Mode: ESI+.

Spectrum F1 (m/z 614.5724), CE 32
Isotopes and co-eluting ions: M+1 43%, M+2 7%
[55.0544 4]
[57.0336 6] C3H5O+
[57.0700 35] C4H9+
[67.0542 7] C5H7+
[69.0698 7] C5H9+
[71.0854 26] C5H11+
[81.0698 14] C6H9+
[83.0855 10] C6H11+
[85.1012 16] C6H13+
[95.0854 17] C7H11+
[97.1011 8] C7H13+
[109.1011 9] C8H13+
[123.1169 5]
[239.2368 3]
[264.2684 11] C18H34N+
[265.2718 12]
[300.9848 5]
[313.2735 93] C19H37O3+
[314.2769 3]
[341.3047 100] C21H41O3+
[579.5342 95] C37H71O4+ (H2O + NH3 lost)
[580.5361 5]
What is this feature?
DG 16:0_18:0, C37H72O5, [M+NH4]+; diacylglycerol by its class-specific fragments. It comes off at 563 s.

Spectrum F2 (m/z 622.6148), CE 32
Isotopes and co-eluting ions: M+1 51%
[67.0542 3]
[81.0698 3]
[82.0650 11] C5H8N+
[95.0854 3]
[250.2527 7] C17H32N+
[252.2684 9] C17H34N+
[264.2682 100] C18H34N+
[282.2790 12] C18H36NO+
[586.5924 8] C40H76NO+ (2 H2O lost)
[604.6021 58] C40H78NO2+ (H2O lost)
Annotation?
Fragments are those of a ceramide. Mass fits Cer 18:1;O2/22:0, C40H79NO3, as [M+H]+. Double-bond positions are not determined. It comes off at 563 s.

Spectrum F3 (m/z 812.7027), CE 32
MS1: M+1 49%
[81.0698 3]
[82.0650 9] C5H8N+
[184.0728 16] C9H12O4+•
[252.2684 8] C17H34N+
[264.2681 100] C18H34N+
[282.2788 10] C18H36NO+
[614.6235 7] C42H80NO+
[632.6344 24] C42H82NO2+
[794.6875 28] C48H92NO7+ (H2O lost)
What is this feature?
C48H94NO8+; most likely C48H93NO8 as [M+H]+. No structure assigned. Class: Sphingolipids. It comes off at 564 s.

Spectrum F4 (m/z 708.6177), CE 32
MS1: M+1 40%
[55.0544 7] C4H7+
[57.0700 24] C4H9+
[60.0808 10]
[67.0542 27] C5H7+
[69.0698 15] C5H9+
[71.0854 39] C5H11+
[79.0542 7] C6H7+
[81.0698 53] C6H9+
[83.0854 15] C6H11+
[85.1010 9] C6H13+
[91.0540 4]
[93.0698 9] C7H9+
[95.0854 35] C7H11+
[97.1010 9] C7H13+
[99.0803 19] C6H11O+
[107.0853 5] C8H11+
[109.1010 19] C8H13+
[111.1164 4] C8H15+
[121.1008 6]
[123.1166 9]
[133.1008 4]
[137.1324 4] C10H17+
[239.2365 5] C16H31O+
[245.2258 5] C18H29+
[263.2368 14] C18H31O+
[409.3319 5] C25H45O4+
[411.3462 86] C25H47O4+
[435.3461 100] C27H47O4+
[437.3614 5] C27H49O4+
[449.3643 4]
[463.3763 10] C29H51O4+
[547.4711 11] C35H63O4+
[575.5032 75] C37H67O4+
[576.5020 4]
[691.7204 4]
[708.6162 11] C43H82NO6+ precursor
What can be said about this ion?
Lipid: TG 40:2 (C43H78O6, [M+NH4]+). It comes off at 564 s.

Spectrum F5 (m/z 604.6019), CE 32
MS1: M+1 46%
[56.0496 3]
[67.0541 3]
[81.0698 3]
[82.0650 12] C5H8N+
[252.2683 9] C17H34N+
[264.2681 100] C18H34N+
[282.2787 12] C18H36NO+
[586.5913 6] C40H76NO+ (H2O lost)
[604.6016 44] C40H78NO2+ precursor
Best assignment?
Composition C40H78NO2+; not identified further. Class: Sphingolipids. It comes off at 564 s.

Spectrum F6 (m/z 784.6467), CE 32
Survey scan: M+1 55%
[55.0544 4] C4H7+
[57.0700 47] C4H9+
[67.0542 18] C5H7+
[69.0698 6] C5H9+
[71.0854 12] C5H11+
[79.0542 10] C6H7+
[81.0698 17] C6H9+
[83.0854 7] C6H11+
[85.1010 7] C6H13+
[86.0963 10]
[91.0541 15] C7H7+
[93.0698 10] C7H9+
[95.0854 17] C7H11+
[105.0698 8] C8H9+
[107.0853 6] C8H11+
[109.1010 16] C8H13+
[117.0696 7] C9H9+
[119.0853 8] C9H11+
[121.1010 5]
[124.9995 6]
[127.1114 14] C8H15O+
[129.0697 4] C10H9+
[131.0852 10] C10H11+
[133.1010 5] C10H13+
[145.1009 6] C11H13+
[159.1168 4]
[171.1166 4] C13H15+
[184.0729 52]
[201.1449 4]
[293.2262 9] C22H29+
[311.2365 16] C22H31O+
[313.2734 4] C19H37O3+
[439.3773 100] C27H51O4+
[440.3810 4]
[511.3769 21] C33H51O4+
[623.5035 15] C41H67O4+
Best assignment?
[M+NH4]+ of TG 46:6, C49H82O6 (rule-based lipid annotation). It comes off at 565 s.

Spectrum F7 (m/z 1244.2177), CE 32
[252.2682 9] C17H34N+
[264.2682 100] C18H34N+
[282.2788 12] C18H36NO+
[586.5914 5]
[604.6019 85]
[605.6058 5]
What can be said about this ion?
Composition C80H159N2O6+; not identified further. Class: Sphingolipids. It comes off at 565 s.

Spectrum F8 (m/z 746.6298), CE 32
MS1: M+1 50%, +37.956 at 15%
[55.0543 7] C4H7+
[57.0700 27] C4H9+
[67.0542 31] C5H7+
[69.0698 12] C5H9+
[71.0854 15] C5H11+
[79.0541 13] C6H7+
[81.0698 28] C6H9+
[83.0853 12] C6H11+
[85.1010 22] C6H13+
[91.0541 25] C7H7+
[93.0698 12] C7H9+
[95.0854 37] C7H11+
[97.1013 5] C7H13+
[105.0697 17] C8H9+
[107.0854 8] C8H11+
[109.1010 30] C8H13+
[113.0959 15] C7H13O+
[117.0697 7] C9H9+
[119.0853 18] C9H11+
[121.1009 9]
[123.1165 7]
[131.0853 8] C10H11+
[133.1009 12] C10H13+
[145.1009 7] C11H13+
[147.1167 7] C11H15+
[184.0729 11]
[187.1320 13] C10H19O3+
[203.1790 26] C15H23+
[269.2259 21] C20H29+
[287.2366 30] C20H31O+
[313.2730 12] C19H37O3+
[425.3617 100] C26H49O4+
[473.3615 30] C30H49O4+
[575.5031 61] C37H67O4+
[599.5035 20] C39H67O4+
[746.6281 14] C46H84NO6+ precursor
Identity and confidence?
triacylglycerol; TG 43:4; C46H80O6; [M+NH4]+. It comes off at 565 s.

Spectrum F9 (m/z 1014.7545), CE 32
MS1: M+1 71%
[79.0541 43] C6H7+
[81.0698 32] C6H9+
[91.0541 68] C7H7+
[93.0697 40] C7H9+
[95.0491 12] C6H7O+
[95.0854 28] C7H11+
[105.0697 36] C8H9+
[107.0854 21] C8H11+
[109.1009 14] C8H13+
[117.0696 35] C9H9+
[119.0853 31] C9H11+
[121.1009 16]
[129.0695 19] C10H9+
[131.0852 41] C10H11+
[133.1008 18] C10H13+
[135.1165 9] C10H15+
[143.0854 15] C11H11+
[145.1010 22] C11H13+
[147.1165 9] C11H15+
[157.1009 12] C12H13+
[159.1166 18] C12H15+
[161.1320 9] C12H17+
[169.1005 8] C13H13+
[171.1165 11] C13H15+
[173.1321 10] C13H17+
[183.1162 8] C14H15+
[184.0728 12] C9H12O4+•
[185.1325 10] C14H17+
[201.1635 16] C15H21+
[293.2263 7] C22H29+
[311.2361 10] C22H31O+
[385.2726 21] C25H37O3+
[669.4882 100] C45H65O4+
[695.5035 54] C47H67O4+
[997.7328 8] C67H97O6+ (NH3 lost)
[1014.7537 29] C67H100NO6+ precursor
Identity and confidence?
Best ion formula, uncertain: C67H100NO6+. It comes off at 565 s.

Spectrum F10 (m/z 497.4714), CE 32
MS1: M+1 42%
[55.0544 3]
[57.0700 10] C4H9+
[67.0542 6] C5H7+
[69.0698 9] C5H9+
[71.0855 6] C5H11+
[81.0698 14] C6H9+
[83.0854 6] C6H11+
[85.1010 3]
[93.0698 6] C7H9+
[95.0854 17] C7H11+
[97.1009 3]
[105.0697 7] C8H9+
[107.0854 7] C8H11+
[109.1010 13] C8H13+
[117.0696 3]
[119.0853 17] C9H11+
[121.1008 7]
[123.1166 19]
[131.0851 8] C10H11+
[133.1009 16] C10H13+
[145.1010 17] C11H13+
[147.1166 6] C11H15+
[159.1166 37] C12H15+
[173.1321 12] C13H17+
[175.1479 4]
[187.1479 4]
[215.1792 100] C16H23+
[216.1830 3]
[309.3146 12] C21H41O+
[479.4602 14] C35H59+ (H2O lost)
[497.4707 39] C35H61O+ precursor
Identity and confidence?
Best ion formula, uncertain: C35H61O+. It comes off at 566 s.

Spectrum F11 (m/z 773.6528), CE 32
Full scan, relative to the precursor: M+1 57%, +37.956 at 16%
[55.0544 7] C4H7+
[57.0699 8] C4H9+
[67.0542 13] C5H7+
[69.0698 13] C5H9+
[71.0855 5] C5H11+
[79.0541 9] C6H7+
[81.0698 15] C6H9+
[82.0650 5] C5H8N+
[83.0854 9] C6H11+
[85.1010 4]
[86.0963 5] C5H12N+
[93.0697 11] C7H9+
[95.0853 13] C7H11+
[97.1010 7] C7H13+
[107.0853 6] C8H11+
[109.1010 8] C8H13+
[121.1011 7]
[123.1167 4]
[135.1163 5] C10H15+
[184.0728 34] C5H15NO4P+
[264.2682 43] C18H34N+
[392.3879 23] C26H50NO+
[452.3828 4]
[602.5229 4]
[614.6238 50] C42H80NO+
[615.6263 4]
[632.6345 100] C42H82NO2+
[633.6359 9]
[755.6401 9] C44H88N2O5P+ (H2O lost)
[773.6572 11] C44H90N2O6P+ precursor
What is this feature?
Composition C44H90N2O6P+; not identified further. Class: Organic phosphoric acids and derivatives. It comes off at 566 s.

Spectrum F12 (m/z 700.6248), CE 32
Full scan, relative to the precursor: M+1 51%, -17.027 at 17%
[57.0336 27] C3H5O+
[57.0700 73] C4H9+
[67.0541 42] C5H7+
[71.0854 55] C5H11+
[75.0440 41] C3H7O2+
[79.0540 31] C6H7+
[81.0698 40] C6H9+
[85.1010 39] C6H13+
[91.0541 49] C7H7+
[93.0698 34] C7H9+
[95.0854 32] C7H11+
[105.0699 32] C8H9+
[107.0852 27] C8H11+
[109.1009 20] C8H13+
[117.0697 22] C9H9+
[119.0850 30] C9H11+
[121.1008 28]
[129.0697 16] C10H9+
[131.0852 41] C10H11+
[133.1010 29] C10H13+
[135.1163 21] C10H15+
[145.1011 27] C11H13+
[147.1167 17] C11H15+
[157.1006 23] C12H13+
[159.1166 22] C12H15+
[169.1011 18] C13H13+
[171.1162 22] C13H15+
[173.1320 18] C13H17+
[227.1791 25] C17H23+
[269.2262 20] C20H29+
[293.2253 61] C22H29+
[300.9939 31]
[311.2362 100] C22H31O+
[385.2739 59] C25H37O3+
[665.5865 33] C45H77O3+ (H2O + NH3 lost)
[683.5952 34] C45H79O4+ (NH3 lost)
What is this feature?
Ion C45H82NO4+; neutral C45H78O4, RDBE 7; structure open. It comes off at 567 s.

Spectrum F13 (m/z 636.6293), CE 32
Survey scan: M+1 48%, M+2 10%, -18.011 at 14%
[56.0496 3]
[67.0541 4]
[81.0698 4]
[82.0650 13] C5H8N+
[95.0854 3]
[250.2527 11] C17H32N+
[252.2682 9] C17H34N+
[264.2682 100] C18H34N+
[282.2789 12] C18H36NO+
[600.6077 8] C41H78NO+ (2 H2O lost)
[618.6185 63] C41H80NO2+ (H2O lost)
What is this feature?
[M+H]+ of Cer 18:1;O2/23:0, C41H81NO3 (rule-based lipid annotation). It comes off at 568 s.

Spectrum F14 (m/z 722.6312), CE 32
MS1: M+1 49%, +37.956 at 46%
[55.0544 6] C4H7+
[57.0700 21] C4H9+
[67.0542 27] C5H7+
[69.0698 12] C5H9+
[71.0854 12] C5H11+
[79.0541 6] C6H7+
[81.0698 30] C6H9+
[83.0854 11] C6H11+
[85.1011 23] C6H13+
[93.0698 7] C7H9+
[95.0854 56] C7H11+
[97.1011 6] C7H13+
[107.0854 5] C8H11+
[109.1010 13] C8H13+
[113.0958 15] C7H13O+
[121.1009 6]
[123.1165 8]
[133.1008 3]
[135.1163 4]
[137.1322 4]
[239.2362 4] C16H31O+
[263.2367 13] C18H31O+
[423.3454 8] C26H47O4+
[425.3617 77] C26H49O4+
[426.3641 3]
[449.3615 100] C28H49O4+
[450.3643 3]
[451.3767 4] C28H51O4+
[575.5031 79] C37H67O4+
[576.5059 4]
[722.6299 10] C44H84NO6+ precursor
Best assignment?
Level 3: TG 41:2 | C44H80O6 | [M+NH4]+. It comes off at 568 s.

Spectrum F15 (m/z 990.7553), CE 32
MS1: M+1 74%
[69.0698 7] C5H9+
[79.0542 31] C6H7+
[81.0698 28] C6H9+
[91.0541 41] C7H7+
[93.0698 33] C7H9+
[95.0491 7] C6H7O+
[95.0854 24] C7H11+
[105.0698 24] C8H9+
[107.0854 16] C8H11+
[109.1010 12] C8H13+
[117.0697 17] C9H9+
[119.0853 19] C9H11+
[121.1009 16]
[129.0696 10] C10H9+
[131.0852 23] C10H11+
[133.1009 13] C10H13+
[135.1164 8] C10H15+
[143.0854 9] C11H11+
[145.1010 13] C11H13+
[147.1167 7] C11H15+
[157.1008 7] C12H13+
[159.1166 9] C12H15+
[161.1321 7] C12H17+
[171.1165 8] C13H15+
[173.1321 7] C13H17+
[201.1631 6] C15H21+
[293.2265 7] C22H29+
[311.2370 9] C22H31O+
[645.4884 100] C43H65O4+
[646.4931 6]
[647.5037 7] C43H67O4+
[669.4875 7] C45H65O4+
[671.5038 8] C45H67O4+
[695.5043 11] C47H67O4+
[973.7284 8] C65H97O6+ (NH3 lost)
[990.7557 26] C65H100NO6+ precursor
Which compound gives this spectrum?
C65H100NO6+; most likely C65H96O6 as [M+NH4]+. No structure assigned. It comes off at 568 s.

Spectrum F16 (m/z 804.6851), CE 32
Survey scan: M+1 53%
[60.0808 4]
[86.0963 17] C5H12N+
[124.9996 10] C2H6O4P+
[184.0729 100] C5H15NO4P+
[804.6858 26] C46H95NO7P+ precursor
Which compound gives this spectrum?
[M+H]+ of PC O-38:0, C46H94NO7P (rule-based lipid annotation). It comes off at 568 s.

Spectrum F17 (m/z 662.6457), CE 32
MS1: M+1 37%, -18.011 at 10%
[55.0544 3]
[56.0496 5] C3H6N+
[57.0700 6] C4H9+
[67.0541 7] C5H7+
[69.0698 5] C5H9+
[71.0854 3]
[79.0541 5] C6H7+
[81.0698 8] C6H9+
[82.0650 19] C5H8N+
[83.0854 4] C6H11+
[93.0697 5] C7H9+
[95.0854 7] C7H11+
[96.0806 4] C6H10N+
[109.1011 3]
[121.1009 3]
[250.2526 5] C17H32N+
[252.2685 9] C17H34N+
[262.2526 40] C18H32N+
[264.2682 100] C18H34N+
[278.2839 27] C19H36N+
[280.2633 5] C18H34NO+
[282.2786 11] C18H36NO+
[296.2946 3]
[327.0774 3]
[341.3046 12] C21H41O3+
[495.2641 5]
[626.6235 13] C43H80NO+ (2 H2O lost)
[644.6341 96] C43H82NO2+ (H2O lost)
[645.6387 4]
Which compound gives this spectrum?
Cer 43:2;O2, C43H83NO3, [M+H]+; ceramide by its class-specific fragments. It comes off at 568 s.

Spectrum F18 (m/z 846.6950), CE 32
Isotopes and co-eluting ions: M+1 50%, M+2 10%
[60.0808 4]
[86.0963 18] C5H12N+
[124.9996 10] C2H6O4P+
[184.0729 100] C5H15NO4P+
[846.6962 28] C48H97NO8P+ precursor
What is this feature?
[M+H]+ of PC 40:0, C48H96NO8P (rule-based lipid annotation). Only the total of carbons and double bonds is known. It comes off at 569 s.

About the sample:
Source: Mus musculus
MS platform: Thermo Q Exactive HF hybrid Orbitrap
Run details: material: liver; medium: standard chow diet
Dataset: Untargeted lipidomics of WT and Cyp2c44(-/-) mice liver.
